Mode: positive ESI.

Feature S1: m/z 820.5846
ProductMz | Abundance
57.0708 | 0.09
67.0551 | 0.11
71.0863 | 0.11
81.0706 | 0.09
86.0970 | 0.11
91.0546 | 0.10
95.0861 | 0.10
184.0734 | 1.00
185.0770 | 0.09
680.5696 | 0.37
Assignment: The ion is best explained as C47H83NO8P+. Observed at 1127 s.
Assigned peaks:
  m/z 95.0861 C7H11+
  m/z 91.0546 C7H7+
  m/z 86.0970 C5H12N+
  m/z 81.0706 C6H9+
  m/z 71.0863 C5H11+
  m/z 67.0551 C5H7+
  m/z 57.0708 C4H9+

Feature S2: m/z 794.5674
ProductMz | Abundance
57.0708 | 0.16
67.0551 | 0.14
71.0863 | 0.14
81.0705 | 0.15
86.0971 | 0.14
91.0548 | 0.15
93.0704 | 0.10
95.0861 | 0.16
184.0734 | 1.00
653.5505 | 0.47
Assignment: The ion is C45H81NO8P+. Class: Glycerophospholipids. Observed at 1128 s.
Assigned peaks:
  m/z 95.0861 C7H11+
  m/z 93.0704 C7H9+
  m/z 91.0548 C7H7+
  m/z 86.0971 C5H12N+
  m/z 81.0705 C6H9+
  m/z 71.0863 C5H11+
  m/z 67.0551 C5H7+
  m/z 57.0708 C4H9+

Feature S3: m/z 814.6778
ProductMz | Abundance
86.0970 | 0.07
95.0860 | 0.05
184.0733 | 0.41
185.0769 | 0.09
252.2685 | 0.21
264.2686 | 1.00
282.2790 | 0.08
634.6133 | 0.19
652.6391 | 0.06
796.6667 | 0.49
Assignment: No annotation. Observed at 1128 s.

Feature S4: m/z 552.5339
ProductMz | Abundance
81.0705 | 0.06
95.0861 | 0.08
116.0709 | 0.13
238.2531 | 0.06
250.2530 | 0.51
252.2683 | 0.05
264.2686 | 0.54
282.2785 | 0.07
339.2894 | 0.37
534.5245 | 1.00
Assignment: Level 3: Cer 35:1;O2 | C35H69NO3 | [M+H]+. Observed at 1129 s.
Assigned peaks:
  m/z 534.5245 C35H68NO2+ loss of H2O
  m/z 339.2894 C21H39O3+
  m/z 264.2686 C18H34N+
  m/z 250.2530 C17H32N+
  m/z 238.2531 C16H32N+
  m/z 116.0709 C5H10NO2+
  m/z 95.0861 C7H11+
  m/z 81.0705 C6H9+

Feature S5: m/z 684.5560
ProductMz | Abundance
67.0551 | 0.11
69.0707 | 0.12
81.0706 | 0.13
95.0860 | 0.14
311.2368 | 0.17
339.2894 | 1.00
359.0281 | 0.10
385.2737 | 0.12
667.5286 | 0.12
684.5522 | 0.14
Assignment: diacylglycerol; DG 18:1_22:6; C43H70O5; [M+NH4]+. Observed at 1129 s.
Assigned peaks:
  m/z 684.5522 precursor
  m/z 385.2737 C25H37O3+
  m/z 339.2894 C21H39O3+
  m/z 95.0860 C7H11+
  m/z 81.0706 C6H9+
  m/z 69.0707 C5H9+
  m/z 67.0551 C5H7+

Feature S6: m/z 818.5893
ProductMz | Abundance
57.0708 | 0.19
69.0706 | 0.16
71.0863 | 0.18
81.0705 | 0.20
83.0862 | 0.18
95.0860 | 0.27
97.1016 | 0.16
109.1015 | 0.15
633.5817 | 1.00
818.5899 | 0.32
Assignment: PS 38:1, C44H84NO10P, [M+H]+; phosphatidylserine by its class-specific fragments. Only the total of carbons and double bonds is known. Observed at 1130 s.
Assigned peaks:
  m/z 818.5899 precursor
  m/z 633.5817 C41H77O4+ loss of C3H8NO6P
  m/z 109.1015 C8H13+
  m/z 97.1016 C7H13+
  m/z 95.0860 C7H11+
  m/z 83.0862 C6H11+
  m/z 81.0705 C6H9+
  m/z 71.0863 C5H11+
  m/z 69.0706 C5H9+
  m/z 57.0708 C4H9+

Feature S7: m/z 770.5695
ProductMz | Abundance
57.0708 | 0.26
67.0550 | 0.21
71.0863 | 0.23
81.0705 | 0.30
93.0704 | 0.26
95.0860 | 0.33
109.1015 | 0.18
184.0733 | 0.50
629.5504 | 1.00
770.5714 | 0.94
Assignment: The ion is C43H81NO8P+. Class: Glycerophospholipids. Observed at 1131 s.
Assigned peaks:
  m/z 770.5714 precursor
  m/z 629.5504 C41H73O4+ loss of C2H8NO4P
  m/z 109.1015 C8H13+
  m/z 95.0860 C7H11+
  m/z 93.0704 C7H9+
  m/z 81.0705 C6H9+
  m/z 71.0863 C5H11+
  m/z 67.0550 C5H7+
  m/z 57.0708 C4H9+

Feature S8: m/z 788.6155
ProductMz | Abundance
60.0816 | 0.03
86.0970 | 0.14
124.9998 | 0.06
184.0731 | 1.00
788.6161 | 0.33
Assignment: PC 36:1, C44H86NO8P, [M+H]+; phosphatidylcholine by its class-specific fragments. Observed at 1132 s.
Assigned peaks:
  m/z 788.6161 precursor
  m/z 124.9998 C2H6O4P+
  m/z 86.0970 C5H12N+

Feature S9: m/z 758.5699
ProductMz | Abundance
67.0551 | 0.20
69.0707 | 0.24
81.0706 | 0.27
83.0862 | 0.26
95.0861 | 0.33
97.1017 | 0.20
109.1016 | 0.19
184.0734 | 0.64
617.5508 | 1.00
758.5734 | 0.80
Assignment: The ion is C42H81NO8P+. Class: Glycerophospholipids. Observed at 1133 s.
Assigned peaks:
  m/z 758.5734 precursor
  m/z 617.5508 C40H73O4+ loss of C2H8NO4P
  m/z 109.1016 C8H13+
  m/z 97.1017 C7H13+
  m/z 95.0861 C7H11+
  m/z 83.0862 C6H11+
  m/z 81.0706 C6H9+
  m/z 69.0707 C5H9+
  m/z 67.0551 C5H7+

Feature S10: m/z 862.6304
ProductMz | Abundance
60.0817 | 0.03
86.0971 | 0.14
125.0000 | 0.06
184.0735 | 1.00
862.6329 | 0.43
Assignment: Level 3: PC 42:6 | C50H88NO8P | [M+H]+. Observed at 1133 s.
Assigned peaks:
  m/z 862.6329 precursor
  m/z 125.0000 C2H6O4P+
  m/z 86.0971 C5H12N+

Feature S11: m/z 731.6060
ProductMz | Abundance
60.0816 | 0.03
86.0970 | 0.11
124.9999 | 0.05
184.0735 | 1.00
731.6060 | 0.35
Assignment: SM 36:1;O2, C41H83N2O6P, [M+H]+; sphingomyelin by its class-specific fragments. Sum composition; the individual chains are not resolved. Observed at 1133 s.
Assigned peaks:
  m/z 731.6060 precursor
  m/z 124.9999 C2H6O4P+
  m/z 86.0970 C5H12N+

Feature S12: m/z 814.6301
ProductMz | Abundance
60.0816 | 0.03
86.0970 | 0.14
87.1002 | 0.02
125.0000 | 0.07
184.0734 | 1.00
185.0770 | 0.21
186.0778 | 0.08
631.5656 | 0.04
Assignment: [M+H]+ of PC 38:2, C46H88NO8P (rule-based lipid annotation). Sum composition; the individual chains are not resolved. Observed at 1134 s.
Assigned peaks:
  m/z 125.0000 C2H6O4P+
  m/z 86.0970 C5H12N+

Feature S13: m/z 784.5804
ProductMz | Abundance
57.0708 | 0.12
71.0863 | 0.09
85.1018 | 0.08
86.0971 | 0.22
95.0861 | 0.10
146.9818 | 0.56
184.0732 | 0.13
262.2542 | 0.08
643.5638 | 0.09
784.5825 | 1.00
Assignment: The ion is C42H84NNaO8P+. Class: Glycerophospholipids. Observed at 1135 s.
Assigned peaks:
  m/z 784.5825 precursor
  m/z 643.5638 C40H76NaO4+ loss of C2H8NO4P
  m/z 262.2542 C18H32N+
  m/z 146.9818 C2H5NaO4P+
  m/z 95.0861 C7H11+
  m/z 86.0971 C5H12N+
  m/z 85.1018 C6H13+
  m/z 71.0863 C5H11+
  m/z 57.0708 C4H9+

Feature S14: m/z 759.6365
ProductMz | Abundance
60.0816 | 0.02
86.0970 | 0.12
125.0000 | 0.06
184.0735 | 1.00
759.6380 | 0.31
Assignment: sphingomyelin; SM 38:1;O2; C43H87N2O6P; [M+H]+. Only the total of carbons and double bonds is known. Observed at 1138 s.
Assigned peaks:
  m/z 759.6380 precursor
  m/z 125.0000 C2H6O4P+
  m/z 86.0970 C5H12N+

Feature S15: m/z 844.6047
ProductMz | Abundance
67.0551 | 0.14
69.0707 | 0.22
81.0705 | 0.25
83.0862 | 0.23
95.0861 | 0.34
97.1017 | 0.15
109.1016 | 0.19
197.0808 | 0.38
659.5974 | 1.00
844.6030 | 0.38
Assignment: PS 40:2, C46H86NO10P, [M+H]+; phosphatidylserine by its class-specific fragments. Only the total of carbons and double bonds is known. Observed at 1142 s.
Assigned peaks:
  m/z 844.6030 precursor
  m/z 659.5974 C43H79O4+ loss of C3H8NO6P
  m/z 197.0808 C10H13O4+
  m/z 109.1016 C8H13+
  m/z 97.1017 C7H13+
  m/z 95.0861 C7H11+
  m/z 83.0862 C6H11+
  m/z 81.0705 C6H9+
  m/z 69.0707 C5H9+
  m/z 67.0551 C5H7+

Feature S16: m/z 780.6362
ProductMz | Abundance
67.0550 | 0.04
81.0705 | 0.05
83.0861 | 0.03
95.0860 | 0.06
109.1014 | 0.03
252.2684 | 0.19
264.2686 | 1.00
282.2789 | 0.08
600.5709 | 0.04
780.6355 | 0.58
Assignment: Lipid: HexCer 18:1;O2/22:2 (C46H85NO8, [M+H]+). Double-bond positions are not determined. Observed at 1142 s.
Assigned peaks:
  m/z 780.6355 precursor
  m/z 264.2686 C18H34N+
  m/z 95.0860 C7H11+
  m/z 81.0705 C6H9+

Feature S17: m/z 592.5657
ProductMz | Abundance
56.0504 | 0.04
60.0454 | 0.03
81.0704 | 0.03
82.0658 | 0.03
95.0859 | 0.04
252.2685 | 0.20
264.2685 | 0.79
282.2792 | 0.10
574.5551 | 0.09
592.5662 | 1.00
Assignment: ceramide; Cer 18:1;O2/20:1; C38H73NO3; [M+H]+. Observed at 1142 s.
Assigned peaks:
  m/z 592.5662 precursor
  m/z 282.2792 C18H36NO+
  m/z 264.2685 C18H34N+
  m/z 95.0859 C7H11+
  m/z 81.0704 C6H9+
  m/z 60.0454 C2H6NO+
  m/z 56.0504 C3H6N+

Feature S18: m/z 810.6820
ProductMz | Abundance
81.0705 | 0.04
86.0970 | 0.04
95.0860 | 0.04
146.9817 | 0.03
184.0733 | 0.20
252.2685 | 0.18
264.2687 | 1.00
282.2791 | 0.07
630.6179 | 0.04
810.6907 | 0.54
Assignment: hexosylceramide; HexCer 18:1;O2/24:1; C48H91NO8; [M+H]+. Double-bond positions are not determined. Observed at 1145 s.
Assigned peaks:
  m/z 810.6907 precursor
  m/z 264.2687 C18H34N+

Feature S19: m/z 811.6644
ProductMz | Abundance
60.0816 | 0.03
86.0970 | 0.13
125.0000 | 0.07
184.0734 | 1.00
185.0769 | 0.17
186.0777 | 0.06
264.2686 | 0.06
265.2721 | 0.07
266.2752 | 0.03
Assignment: [M+H]+ of SM 42:3;O2, C47H91N2O6P (rule-based lipid annotation). Only the total of carbons and double bonds is known. Observed at 1146 s.
Assigned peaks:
  m/z 264.2686 C18H34N+
  m/z 125.0000 C2H6O4P+
  m/z 86.0970 C5H12N+

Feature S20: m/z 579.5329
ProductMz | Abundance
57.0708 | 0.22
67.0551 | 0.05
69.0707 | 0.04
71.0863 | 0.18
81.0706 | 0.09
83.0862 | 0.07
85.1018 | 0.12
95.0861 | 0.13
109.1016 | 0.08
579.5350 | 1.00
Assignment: The ion is C37H71O4+. Class: Glycerolipids. Observed at 1147 s.
Assigned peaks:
  m/z 579.5350 precursor
  m/z 109.1016 C8H13+
  m/z 95.0861 C7H11+
  m/z 85.1018 C6H13+
  m/z 83.0862 C6H11+
  m/z 81.0706 C6H9+
  m/z 71.0863 C5H11+
  m/z 69.0707 C5H9+
  m/z 67.0551 C5H7+
  m/z 57.0708 C4H9+

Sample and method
Species: Mus musculus
Instrument: Q Exactive
Material: whole brain
Extract: chloroform lipid extract, 3x diluted
Method: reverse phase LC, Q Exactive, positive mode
Genotype: wild type
Title: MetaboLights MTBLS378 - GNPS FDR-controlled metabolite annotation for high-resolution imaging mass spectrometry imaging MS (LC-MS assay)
